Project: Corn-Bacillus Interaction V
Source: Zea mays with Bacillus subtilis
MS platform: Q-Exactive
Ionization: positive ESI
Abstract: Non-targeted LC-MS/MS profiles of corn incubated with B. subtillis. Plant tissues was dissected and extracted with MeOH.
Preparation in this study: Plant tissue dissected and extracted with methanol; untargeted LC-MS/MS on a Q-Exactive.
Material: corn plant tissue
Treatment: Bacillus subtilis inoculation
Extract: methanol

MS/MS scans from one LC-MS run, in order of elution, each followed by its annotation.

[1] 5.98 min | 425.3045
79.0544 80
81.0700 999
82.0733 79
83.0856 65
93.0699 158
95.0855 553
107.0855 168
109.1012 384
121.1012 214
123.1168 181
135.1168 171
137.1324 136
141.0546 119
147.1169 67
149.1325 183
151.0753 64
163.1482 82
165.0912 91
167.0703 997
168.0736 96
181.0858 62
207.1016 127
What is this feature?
Ion formula C28H41O3+; adduct and structure open. Likely class: Prenol lipids.
Peak assignments: 79.0544 C6H7+; 81.0700 C6H9+; 83.0856 C6H11+; 93.0699 C7H9+; 95.0855 C7H11+; 107.0855 C8H11+; 109.1012 C8H13+; 121.1012 C9H13+; 123.1168 C9H15+; 135.1168 C10H15+; 137.1324 C10H17+; 141.0546 C7H9O3+; 147.1169 C11H15+; 149.1325 C11H17+; 151.0753 C9H11O2+; 163.1482 C12H19+; 165.0912 C10H13O2+; 167.0703 C9H11O3+; 181.0858 C10H13O3+; 207.1016 C12H15O3+
Possible structures for C28H40O3 [M+H]+ (probability): 0.26 COC1=CC(=O)C(C)=C(CC=C(C)CCC=C(C)CCC=C(C)CCC=C(C)C)C1=O; 0.74 something else

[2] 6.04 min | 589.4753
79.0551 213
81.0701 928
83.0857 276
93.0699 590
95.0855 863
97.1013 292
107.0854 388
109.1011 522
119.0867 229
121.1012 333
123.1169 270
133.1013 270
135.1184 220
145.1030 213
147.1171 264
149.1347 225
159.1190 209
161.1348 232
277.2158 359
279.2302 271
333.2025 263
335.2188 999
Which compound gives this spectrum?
Formula only (level 4): C31H59F3N6O, [M+H]+.
Peak assignments: 81.0701 C6H9+; 83.0857 C6H11+; 93.0699 C7H9+; 95.0855 C7H11+; 97.1013 C7H13+; 107.0854 C8H11+; 109.1011 C8H13+; 119.0867 C6H12FO+; 121.1012 C9H13+; 123.1169 C9H15+; 133.1013 C10H13+; 135.1184 C7H16FO+; 145.1030 C8H14FO+; 149.1347 C8H18FO+; 159.1190 C9H16FO+; 277.2158 C11H26FN6O+

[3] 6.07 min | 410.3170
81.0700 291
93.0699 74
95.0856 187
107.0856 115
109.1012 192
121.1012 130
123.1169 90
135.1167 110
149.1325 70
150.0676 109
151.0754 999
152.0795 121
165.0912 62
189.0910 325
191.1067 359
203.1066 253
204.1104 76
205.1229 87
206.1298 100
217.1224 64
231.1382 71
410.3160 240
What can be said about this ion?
The ion is best explained as C28H42O2+.
Peak assignments: 81.0700 C6H9+; 93.0699 C7H9+; 95.0856 C7H11+; 107.0856 C8H11+; 109.1012 C8H13+; 121.1012 C9H13+; 123.1169 C9H15+; 135.1167 C10H15+; 149.1325 C11H17+; 150.0676 C9H10O2+•; 151.0754 C9H11O2+; 165.0912 C10H13O2+; 189.0910 C12H13O2+; 191.1067 C12H15O2+; 203.1066 C13H15O2+; 205.1229 C13H17O2+; 206.1298 C13H18O2+•; 217.1224 C14H17O2+; 231.1382 C15H19O2+; 410.3160 C28H42O2+ precursor

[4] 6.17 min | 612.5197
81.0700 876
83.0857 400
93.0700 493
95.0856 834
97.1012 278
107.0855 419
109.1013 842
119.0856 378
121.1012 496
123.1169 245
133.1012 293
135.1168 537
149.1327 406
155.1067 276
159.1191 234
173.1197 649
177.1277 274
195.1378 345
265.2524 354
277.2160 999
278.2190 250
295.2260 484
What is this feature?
Ion formula C36H70NO6+; adduct and structure open.
Peak assignments: 81.0700 C6H9+; 83.0857 C6H11+; 93.0700 C7H9+; 95.0856 C7H11+; 97.1012 C7H13+; 107.0855 C8H11+; 109.1013 C8H13+; 119.0856 C9H11+; 121.1012 C9H13+; 123.1169 C9H15+; 133.1012 C10H13+; 135.1168 C10H15+; 149.1327 C11H17+; 155.1067 C9H15O2+; 173.1197 C12H15N+•; 177.1277 C12H17O+; 195.1378 C12H19O2+; 265.2524 C18H33O+; 277.2160 C18H29O2+; 295.2260 C18H31O3+

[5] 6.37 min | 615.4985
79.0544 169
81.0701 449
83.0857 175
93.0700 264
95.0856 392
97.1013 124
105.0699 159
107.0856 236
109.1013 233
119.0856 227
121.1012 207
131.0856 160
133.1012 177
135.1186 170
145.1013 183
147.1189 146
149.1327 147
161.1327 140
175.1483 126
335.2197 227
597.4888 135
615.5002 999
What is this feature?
Ion formula C39H67O5+; adduct and structure open. Likely class: Glycerolipids.
Peak assignments: 79.0544 C6H7+; 81.0701 C6H9+; 83.0857 C6H11+; 93.0700 C7H9+; 95.0856 C7H11+; 97.1013 C7H13+; 105.0699 C8H9+; 107.0856 C8H11+; 109.1013 C8H13+; 119.0856 C9H11+; 121.1012 C9H13+; 131.0856 C10H11+; 133.1012 C10H13+; 145.1013 C11H13+; 149.1327 C11H17+; 161.1327 C12H17+; 175.1483 C13H19+; 597.4888 C39H65O4+ (loss of H2O); 615.5002 C39H67O5+ precursor

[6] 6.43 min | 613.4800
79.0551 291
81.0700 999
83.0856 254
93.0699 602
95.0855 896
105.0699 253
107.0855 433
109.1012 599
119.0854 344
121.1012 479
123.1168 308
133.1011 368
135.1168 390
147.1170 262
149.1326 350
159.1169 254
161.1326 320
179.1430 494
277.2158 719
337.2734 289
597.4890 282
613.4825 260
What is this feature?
Ion formula C39H65O5+; adduct and structure open. Likely class: Glycerolipids.
Peak assignments: 79.0551 C6H7+; 81.0700 C6H9+; 83.0856 C6H11+; 93.0699 C7H9+; 95.0855 C7H11+; 105.0699 C8H9+; 107.0855 C8H11+; 109.1012 C8H13+; 119.0854 C9H11+; 121.1012 C9H13+; 123.1168 C9H15+; 133.1011 C10H13+; 135.1168 C10H15+; 147.1170 C11H15+; 149.1326 C11H17+; 159.1169 C12H15+; 161.1326 C12H17+; 179.1430 C12H19O+; 277.2158 C18H29O2+; 337.2734 C21H37O3+; 613.4825 C39H65O5+ precursor

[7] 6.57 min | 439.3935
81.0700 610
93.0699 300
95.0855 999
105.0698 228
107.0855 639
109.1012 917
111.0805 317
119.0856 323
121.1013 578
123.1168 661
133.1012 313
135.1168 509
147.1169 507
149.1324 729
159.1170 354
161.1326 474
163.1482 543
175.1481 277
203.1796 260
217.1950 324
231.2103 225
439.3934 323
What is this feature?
Level 3: related to the [M+H-H2O]+ ion of 24(S)-hydroxycholesterol, CC(C)C(O)CCC(C)C1CCC2C3CC=C4CC(O)CCC4(C)C3CCC12C, with +C4H6 (+54.0470 Da). Ion formula C31H51O+. The scaffold is a hypothesis.
Peak assignments: 81.0700 C6H9+; 93.0699 C7H9+; 95.0855 C7H11+; 105.0698 C8H9+; 107.0855 C8H11+; 109.1012 C8H13+; 119.0856 C9H11+; 121.1013 C9H13+; 123.1168 C9H15+; 133.1012 C10H13+; 135.1168 C10H15+; 147.1169 C11H15+; 149.1324 C11H17+; 159.1170 C12H15+; 161.1326 C12H17+; 163.1482 C12H19+; 175.1481 C13H19+; 203.1796 C15H23+; 217.1950 C16H25+; 231.2103 C17H27+; 439.3934 C31H51O+ precursor

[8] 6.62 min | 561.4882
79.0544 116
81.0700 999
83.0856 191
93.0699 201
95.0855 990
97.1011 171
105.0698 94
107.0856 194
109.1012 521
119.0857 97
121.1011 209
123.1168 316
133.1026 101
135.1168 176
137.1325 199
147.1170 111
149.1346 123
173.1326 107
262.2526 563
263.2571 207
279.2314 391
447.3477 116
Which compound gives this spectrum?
Ion formula C36H65O4+; adduct and structure open. Likely class: Fatty Acyls.
Peak assignments: 79.0544 C6H7+; 81.0700 C6H9+; 83.0856 C6H11+; 93.0699 C7H9+; 95.0855 C7H11+; 97.1011 C7H13+; 105.0698 C8H9+; 107.0856 C8H11+; 109.1012 C8H13+; 119.0857 C9H11+; 121.1011 C9H13+; 123.1168 C9H15+; 135.1168 C10H15+; 137.1325 C10H17+; 147.1170 C11H15+; 173.1326 C13H17+; 279.2314 C18H31O2+; 447.3477 C28H47O4+

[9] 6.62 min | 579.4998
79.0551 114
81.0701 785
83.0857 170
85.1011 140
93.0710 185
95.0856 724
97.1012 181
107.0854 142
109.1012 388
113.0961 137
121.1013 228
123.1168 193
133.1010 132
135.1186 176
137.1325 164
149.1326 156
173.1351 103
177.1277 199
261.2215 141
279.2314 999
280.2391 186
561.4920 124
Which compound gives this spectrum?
Ion C36H67O5+, likely [M+H]+ of C36H66O5; structure open. Likely class: Fatty Acyls.
Peak assignments: 79.0551 C6H7+; 81.0701 C6H9+; 83.0857 C6H11+; 85.1011 C6H13+; 95.0856 C7H11+; 97.1012 C7H13+; 107.0854 C8H11+; 109.1012 C8H13+; 113.0961 C7H13O+; 121.1013 C9H13+; 123.1168 C9H15+; 133.1010 C10H13+; 137.1325 C10H17+; 149.1326 C11H17+; 177.1277 C12H17O+; 261.2215 C18H29O+; 279.2314 C18H31O2+
Possible structures for C36H66O5 [M+H]+ (probability): 0.14 CCCCCCC(O)CC=CCCCCCCCC(=O)OC(CC=CCCCCCCCC(=O)O)CCCCCC; 0.07 CCCCCCC(CCCCCCCCCCC(=O)O)OC(=O)CCCCCCCC=CCC1OC1CCCCC (in silico); 0.05 CCCCCC=CCC(CCCCCCCCC(=O)O)OC(CC=CCCCCC)CCCCCCCCC(=O)O; 0.03 CCCCCC=CCCC(CCCCCCCC(=O)O)OC(CCC=CCCCCC)CCCCCCCC(=O)O; 0.71 something else

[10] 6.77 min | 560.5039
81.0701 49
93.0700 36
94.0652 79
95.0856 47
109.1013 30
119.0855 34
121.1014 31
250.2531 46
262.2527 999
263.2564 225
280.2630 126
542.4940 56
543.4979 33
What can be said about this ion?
Ion C36H66NO3+, likely [M+H]+ of C36H65NO3; structure open. Likely class: Sphingolipids.
Peak assignments: 81.0701 C6H9+; 94.0652 C6H8N+; 95.0856 C7H11+; 250.2531 C17H32N+; 262.2527 C18H32N+; 280.2630 C18H34NO+; 542.4940 C36H64NO2+ (loss of H2O)

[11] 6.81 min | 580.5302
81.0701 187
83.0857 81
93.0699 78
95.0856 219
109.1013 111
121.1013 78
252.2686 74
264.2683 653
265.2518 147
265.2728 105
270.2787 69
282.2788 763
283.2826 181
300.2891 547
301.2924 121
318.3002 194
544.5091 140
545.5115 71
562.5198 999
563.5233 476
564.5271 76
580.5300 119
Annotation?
Ion C36H70NO4+, likely [M+H]+ of C36H69NO4; structure open.
Peak assignments: 81.0701 C6H9+; 83.0857 C6H11+; 93.0699 C7H9+; 95.0856 C7H11+; 109.1013 C8H13+; 121.1013 C9H13+; 252.2686 C17H34N+; 264.2683 C18H34N+; 265.2518 C18H33O+; 270.2787 C17H36NO+; 282.2788 C18H36NO+; 300.2891 C18H38NO2+; 318.3002 C18H40NO3+; 544.5091 C36H66NO2+ (loss of 2 H2O); 562.5198 C36H68NO3+ (loss of H2O); 580.5300 C36H70NO4+ precursor

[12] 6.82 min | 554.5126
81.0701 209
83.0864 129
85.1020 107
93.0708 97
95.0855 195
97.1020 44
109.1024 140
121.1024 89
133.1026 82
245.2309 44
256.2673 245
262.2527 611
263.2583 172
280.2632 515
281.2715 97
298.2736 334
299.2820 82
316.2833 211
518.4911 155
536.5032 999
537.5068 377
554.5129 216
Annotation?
Ion formula C34H68NO4+; adduct and structure open. Likely class: Sphingolipids.
Peak assignments: 81.0701 C6H9+; 83.0864 C6H11+; 85.1020 C6H13+; 93.0708 C7H9+; 95.0855 C7H11+; 97.1020 C7H13+; 262.2527 C18H32N+; 280.2632 C18H34NO+; 298.2736 C18H36NO2+; 316.2833 C18H38NO3+; 518.4911 C34H64NO2+ (loss of 2 H2O); 536.5032 C34H66NO3+ (loss of H2O); 554.5129 C34H68NO4+ precursor

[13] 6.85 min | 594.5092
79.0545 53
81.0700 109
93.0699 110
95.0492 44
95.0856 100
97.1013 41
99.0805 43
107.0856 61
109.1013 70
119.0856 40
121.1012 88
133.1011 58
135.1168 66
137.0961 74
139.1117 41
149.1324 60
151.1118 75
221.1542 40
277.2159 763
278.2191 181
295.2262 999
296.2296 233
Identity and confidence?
Ion C36H68NO5+, likely [M+NH4]+ of C36H64O5; structure open.
Peak assignments: 79.0545 C6H7+; 81.0700 C6H9+; 93.0699 C7H9+; 95.0492 C6H7O+; 95.0856 C7H11+; 97.1013 C7H13+; 99.0805 C6H11O+; 107.0856 C8H11+; 109.1013 C8H13+; 121.1012 C9H13+; 133.1011 C10H13+; 135.1168 C10H15+; 137.0961 C9H13O+; 139.1117 C9H15O+; 149.1324 C11H17+; 151.1118 C10H15O+; 277.2159 C18H29O2+; 295.2262 C18H31O3+

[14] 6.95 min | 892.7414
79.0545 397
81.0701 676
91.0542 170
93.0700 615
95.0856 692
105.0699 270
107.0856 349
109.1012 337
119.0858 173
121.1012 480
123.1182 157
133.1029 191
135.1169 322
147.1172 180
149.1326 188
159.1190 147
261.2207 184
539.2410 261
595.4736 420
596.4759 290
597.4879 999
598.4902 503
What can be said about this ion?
[M+NH4]+ of TG 54:8, C57H94O6 (rule-based lipid annotation).
Peak assignments: 79.0545 C6H7+; 81.0701 C6H9+; 91.0542 C7H7+; 93.0700 C7H9+; 95.0856 C7H11+; 105.0699 C8H9+; 107.0856 C8H11+; 109.1012 C8H13+; 119.0858 C9H11+; 121.1012 C9H13+; 135.1169 C10H15+; 147.1172 C11H15+; 149.1326 C11H17+; 261.2207 C18H29O+; 595.4736 C39H63O4+; 597.4879 C39H65O4+
